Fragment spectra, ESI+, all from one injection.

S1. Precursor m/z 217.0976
83.0499 11
111.0446 14
142.0523 14
155.0704 49
171.0917 240 = C11H11N2+ (CH2O2 lost)
199.0866 999 = C12H11N2O+ (H2O lost)
217.0971 295 = C12H13N2O2+ (precursor)
Annotation: Ion C12H13N2O2+, likely [M+H]+ of C12H12N2O2; structure open. (p = 0.91). Retention time: 2.7 min.

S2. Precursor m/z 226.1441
55.0547 65 = C4H7+
69.0702 34
83.0857 39
96.0805 10
97.1012 91 = C7H13+
98.0601 62 = C5H8NO+
109.0650 15
110.0717 14
121.1015 11
123.1170 17
124.0762 45 = C7H10NO+
124.1122 136 = C8H14N+
126.0910 41 = C7H12NO+
138.0910 15
138.1278 185 = C9H16N+ (C3H4O3 lost)
148.1119 10
152.1068 123 = C9H14NO+ (C3H6O2 lost)
166.1227 223 = C10H16NO+ (C2H4O2 lost)
194.1175 999 = C11H16NO2+ (CH4O lost)
226.1440 37 = C12H20NO3+ (precursor)
Annotation: Ion C12H20NO3+, likely [M+H]+ of C12H19NO3; structure open. (p = 0.88). Retention time: 2.7 min.

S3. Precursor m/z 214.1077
55.0547 169 = C4H7+
70.0655 13
72.0810 26
73.0844 16
83.0857 430 = C6H11+
85.0285 32
86.0602 160 = C4H8NO+
86.0964 27
87.0679 75
87.1000 28
88.0757 88 = C4H10NO+
99.0439 13
105.0694 14
112.0214 14
112.0753 53 = C6H10NO+
124.1118 17
126.0914 999 = C7H12NO+ (C3H4O3 lost)
127.0321 96
154.0860 13
155.0259 158
172.0527 18
178.0863 12
178.1219 24
186.0920 12
196.0966 129 = C10H14NO3+ (H2O lost)
196.1331 169
201.1030 10
214.1072 179 = C10H16NO4+ (precursor)
Annotation: Composition C10H16NO4+; not identified further. (p = 0.99). Retention time: 2.8 min.

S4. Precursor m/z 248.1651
52.0805 10
55.0547 123 = C4H7+
58.0260 11
59.0496 26
83.0494 43 = C5H7O+
86.0965 14
101.0598 185 = C5H9O2+
127.0324 25
132.0807 19
148.1121 652 = C10H14N+
248.1647 999 = C15H22NO2+ (precursor)
Annotation: Composition C15H22NO2+; not identified further. (p = 1.00). Retention time: 2.8 min.

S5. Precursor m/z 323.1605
70.0656 80 = C4H8N+
84.0810 40
86.0966 262 = C5H12N+
124.0758 396 = C7H10NO+
136.0755 115 = C8H10NO+
164.0706 999 = C9H10NO2+
182.0813 818 = C9H12NO3+
306.1332 70 = C16H20NO5+ (NH3 lost)
Annotation: Ion formula probably C16H23N2O5+. (p = 0.51). Retention time: 2.9 min.

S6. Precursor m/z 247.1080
55.0548 27
70.0654 20
82.0653 188 = C5H8N+
98.0602 14
105.0699 22
115.0866 25
124.0870 47
148.0394 17
156.0809 14
158.0601 26
158.0965 12
160.0751 12
168.0808 14
172.0757 39
173.0710 24
183.0915 13
184.0759 82 = C12H10NO+ (CH5NO2 lost)
185.1074 58 = C12H13N2+ (CH2O3 lost)
186.0915 72 = C12H12NO+ (CH3NO2 lost)
201.1022 440 = C12H13N2O+ (CH2O2 lost)
211.0865 52 = C13H11N2O+ (2 H2O lost)
212.0706 123 = C13H10NO2+ (H2O + NH3 lost)
229.0973 999 = C13H13N2O2+ (H2O lost)
232.0978 11
247.1071 433 = C13H15N2O3+ (precursor)
Annotation: Ion C13H15N2O3+, likely [M+H]+ of C13H14N2O3; structure open. (p = 0.85). Retention time: 2.9 min.

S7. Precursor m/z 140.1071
55.0547 16 = C4H7+ (C4H7NO lost)
56.0500 9 = C3H6N+ (C5H8O lost)
67.0546 14 = C5H7+ (C3H7NO lost)
69.0702 9 = C5H9+ (C3H5NO lost)
84.0445 9 = C4H6NO+ (C4H8 lost)
84.0808 6 = C5H10N+ (C3H4O lost)
95.0855 130 = C7H11+ (CH3NO lost)
97.1011 6 = C7H13+ (HNCO lost)
98.0965 6 = C6H12N+ (C2H2O lost)
105.0699 17 = C8H9+ (H2O + NH3 lost)
107.0731 6
110.0600 12 = C6H8NO+ (C2H6 lost)
111.0678 77
112.0757 85 = C6H10NO+ (C2H4 lost)
112.1121 12 = C7H14N+ (CO lost)
122.0964 125 = C8H12N+ (H2O lost)
123.0804 111 = C8H11O+ (NH3 lost)
125.0834 11
140.1069 999 = C8H14NO+ (precursor)
Annotation: Composition C8H14NO+; not identified further. (p = 0.99). Retention time: 2.9 min.

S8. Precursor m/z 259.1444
71.0496 12
79.0546 18
81.0701 15
85.0283 14
91.0542 24
93.0700 16
96.0806 78 = C6H10N+
98.0394 12
98.0604 15
98.8912 14
108.0809 160 = C7H10N+
121.0655 17
124.0757 999 = C7H10NO+
136.0758 565 = C8H10NO+
154.0872 14
174.0915 18
212.0094 15
213.1027 16
214.1230 16
230.1053 87
231.1494 18
241.1332 136 = C15H17N2O+ (H2O lost)
242.1176 13
244.1211 86
259.1441 474 = C15H19N2O2+ (precursor)
Annotation: Composition C15H19N2O2+; not identified further. Another ion of the same compound would help confirm this. (p = 0.94). Retention time: 3.0 min.

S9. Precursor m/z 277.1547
67.0545 45 = C5H7+
68.8938 39
70.0658 27
83.0857 38
96.0809 54 = C6H10N+
108.0809 67 = C7H10N+
124.0758 999 = C7H10NO+
126.1553 36
136.0758 503 = C8H10NO+
171.9480 33
214.1219 41 = C14H16NO+ (CH5NO2 lost)
244.1207 111 = C14H16N2O2+•
259.1441 779 = C15H19N2O2+ (H2O lost)
277.1566 249 = C15H21N2O3+ (precursor)
Annotation: Ion C15H21N2O3+, likely [M+H]+ of C15H20N2O3; structure open. (p = 0.70). Retention time: 3.0 min.

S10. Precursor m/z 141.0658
56.9427 6
57.0704 6 = C4H9+ (C2N2O2 lost)
67.0545 11 = C5H7+ (CH2N2O2 lost)
72.9373 13
75.0999 9
81.0337 8 = C5H5O+ (CH4N2O lost)
81.0698 7
89.0382 5
90.9476 11
95.0604 141 = C5H7N2+ (CH2O2 lost)
95.0855 15
96.0683 63
96.0888 55
97.0034 6 = C3HN2O2+ (C3H8 lost)
97.0760 7 = C5H9N2+ (CO2 lost)
99.0444 5
112.0705 10
113.0791 21
113.9636 23
117.9665 8
123.0552 20 = C6H7N2O+ (H2O lost)
123.0999 42
124.0837 38
131.9740 6
141.0657 999 = C6H9N2O2+ (precursor)
Annotation: Ion C6H9N2O2+, likely [M+H]+ of C6H8N2O2; structure open. (p = 0.98). Retention time: 3.0 min.

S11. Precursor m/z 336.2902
67.0547 32 = C5H7+
69.0703 53 = C5H9+
81.0701 189 = C6H9+
83.0857 74 = C6H11+
93.0700 125 = C7H9+
95.0856 259 = C7H11+
97.1014 48 = C7H13+
105.0700 117 = C8H9+
107.0856 217 = C8H11+
109.1013 177 = C8H13+
119.0855 95 = C9H11+
121.1012 157
123.1168 72 = C9H15+
131.0853 55 = C10H11+
133.1011 122
135.1168 213
145.1012 97
147.1168 227
149.1327 175 = C11H17+
159.1169 143 = C12H15+
161.1326 237 = C12H17+
163.1482 156 = C12H19+
173.1326 177 = C13H17+
175.1482 303 = C13H19+
187.1483 133
189.1638 103 = C14H21+
201.1637 167
203.1792 35 = C15H23+
213.1642 46
215.1796 63
227.1789 69
241.1949 37 = C18H25+ (C3H13NO2 lost)
257.2265 462 = C19H29+ (C2H9NO2 lost)
283.2421 718 = C21H31+ (2 H2O + NH3 lost)
301.2527 106 = C21H33O+ (H2O + NH3 lost)
336.2897 999 = C21H38NO2+ (precursor)
Annotation: Composition C21H38NO2+; not identified further. Likely class: Steroids and steroid derivatives. (p = 1.00). Retention time: 3.1 min.

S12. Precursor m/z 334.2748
81.0702 108 = C6H9+
83.0857 54 = C6H11+
93.0699 45 = C7H9+
95.0853 105 = C7H11+
105.0699 79 = C8H9+
107.0856 109 = C8H11+
109.1011 116 = C8H13+
119.0855 87 = C9H11+
121.1014 90
131.0857 74 = C10H11+
133.1012 85
135.1172 109
143.0855 47 = C11H11+
145.1012 186
147.1171 176
149.1325 74 = C11H17+
157.1012 47 = C12H13+
159.1168 333 = C12H15+
161.1326 266 = C12H17+
171.1169 114 = C13H15+
173.1327 255 = C13H17+
175.1477 92 = C13H19+
185.1331 155
187.1481 106 = C14H19+
189.1275 53 = C13H17O+
197.1326 67
199.1483 159
211.1482 84
213.1642 57
215.1785 42
225.1643 195
239.1793 72 = C18H23+ (C3H13NO2 lost)
255.2108 830 = C19H27+ (C2H9NO2 lost)
281.2267 999 = C21H29+ (2 H2O + NH3 lost)
299.2372 317 = C21H31O+ (H2O + NH3 lost)
334.2744 992 = C21H36NO2+ (precursor)
Annotation: Composition C21H36NO2+; not identified further. (p = 1.00). Retention time: 3.1 min.

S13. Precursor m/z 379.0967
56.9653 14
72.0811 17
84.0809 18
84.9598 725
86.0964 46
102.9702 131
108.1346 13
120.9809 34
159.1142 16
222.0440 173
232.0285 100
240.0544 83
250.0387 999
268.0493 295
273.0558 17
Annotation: Unassigned. Retention time: 3.2 min.

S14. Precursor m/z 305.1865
67.0547 17
95.0856 72 = C7H11+
108.0808 76 = C7H10N+
110.0964 22
120.0808 32
121.0883 24
124.0757 97 = C7H10NO+
138.0914 161 = C8H12NO+
162.0914 22
166.0863 270 = C9H12NO2+
167.0945 19
168.1018 44 = C9H14NO2+
180.1019 999 = C10H14NO2+
245.1648 164 = C15H21N2O+ (C2H4O2 lost)
259.1158 22
287.1392 10
305.1856 97 = C17H25N2O3+ (precursor)
Annotation: Composition C17H25N2O3+; not identified further. (p = 0.98). Retention time: 3.3 min.

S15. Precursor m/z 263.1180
146.0600 547 = C9H8NO+
190.0647 72 = C14H8N+ (C3H7NO lost)
217.0762 999 = C15H9N2+ (C2H6O lost)
218.0816 16
219.0918 701 = C15H11N2+ (C2H4O lost)
220.0758 49 = C15H10NO+ (C2H5N lost)
235.0865 195 = C15H11N2O+ (C2H4 lost)
245.0710 583
Annotation: Composition C17H15N2O+; not identified further. (p = 0.99). Retention time: 3.3 min.

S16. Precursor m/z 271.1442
81.0701 23
95.0854 12
105.0699 16
107.0855 11
109.1014 10
124.0757 94 = C7H10NO+
131.0855 13
143.0853 14
145.1013 19
147.1168 16
157.1013 11
158.0602 106 = C10H8NO+
159.1165 17
161.1327 11
171.1166 16
184.0753 12
197.1321 15
211.1483 16
213.1638 16
226.1228 999 = C15H16NO+ (CH3NO lost)
228.1387 15
253.1953 100
254.1176 344 = C16H16NO2+ (NH3 lost)
271.1442 222 = C16H19N2O2+ (precursor)
Annotation: Ion C16H19N2O2+, likely [M+H]+ of C16H18N2O2; structure open. (p = 0.77). Retention time: 3.3 min.
Structure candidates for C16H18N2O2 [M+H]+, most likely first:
0.26 CC(=CCc1ccc2c(c1)NC(=O)C2=C(C)C)C(N)=O
0.09 6'-but-1-en-2-ylspiro[1H-indole-3,5'-piperidine]-2,2'-dione, C=C(CC)C1NC(=O)CCC12C(=O)Nc1ccccc12
0.65 not listed

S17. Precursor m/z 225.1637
55.0546 5
69.0703 7
79.0544 6
81.0701 14 = C6H9+
83.0855 13 = C6H11+
91.0541 9
93.0698 11
95.0855 11
105.0697 24 = C8H9+
117.0698 9
119.0853 16 = C9H11+
121.1010 5
129.0697 7
131.0854 13 = C10H11+ (C7H10 lost)
133.1005 8
141.0697 22 = C11H9+ (C6H12 lost)
142.0772 8
143.0856 57 = C11H11+ (C6H10 lost)
145.1014 29
154.0778 12
155.0856 64 = C12H11+ (C5H10 lost)
157.1012 59 = C12H13+ (C5H8 lost)
159.1169 15 = C12H15+ (C5H6 lost)
168.0934 11
169.1012 302 = C13H13+ (C4H8 lost)
171.1165 15 = C13H15+ (C4H6 lost)
181.1004 8
182.1098 8
183.1168 155 = C14H15+ (C3H6 lost)
184.1247 7
195.1170 13 = C15H15+ (C2H6 lost)
196.1247 20
197.1069 16
197.1325 44 = C15H17+ (C2H4 lost)
210.1401 47 = C16H18+•
225.1638 999 = C17H21+ (precursor)
Annotation: Composition C17H21+; not identified further. (p = 1.00). Retention time: 3.4 min.

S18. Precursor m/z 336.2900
55.0548 25
67.0548 18
81.0701 142 = C6H9+
83.0857 46 = C6H11+
93.0699 71 = C7H9+
95.0856 182 = C7H11+
97.1014 58 = C7H13+
105.0700 66 = C8H9+
107.0855 118 = C8H11+
109.1013 105 = C8H13+
119.0856 58 = C9H11+
121.1012 106
123.1168 55 = C9H15+
131.0856 40
133.1014 55
135.1169 162
145.1009 78
147.1168 159
149.1326 145 = C11H17+
159.1170 159 = C12H15+
161.1326 215 = C12H17+
163.1483 87 = C12H19+
165.1277 30
173.1326 137 = C13H17+
175.1482 177 = C13H19+
187.1482 233
189.1642 47 = C14H21+
199.1480 40
201.1639 123
213.1643 43
215.1797 28
227.1799 51
257.2266 357 = C19H29+ (C2H9NO2 lost)
283.2421 999 = C21H31+ (2 H2O + NH3 lost)
301.2527 147 = C21H33O+ (H2O + NH3 lost)
336.2897 794 = C21H38NO2+ (precursor)
Annotation: Composition C21H38NO2+; not identified further. (p = 1.00). Retention time: 3.5 min.

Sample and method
Source given for the study: environmental samples
Mass spectrometer: Q Exactive
Preparation in this study: Extraction in 7:3 MeOH:water (bulk) or 9:1 ethanol:water (swabs), Oasis HLB SPE, Vanquish UHPLC Kinetex C18, Q Exactive positive-mode DDA.
Run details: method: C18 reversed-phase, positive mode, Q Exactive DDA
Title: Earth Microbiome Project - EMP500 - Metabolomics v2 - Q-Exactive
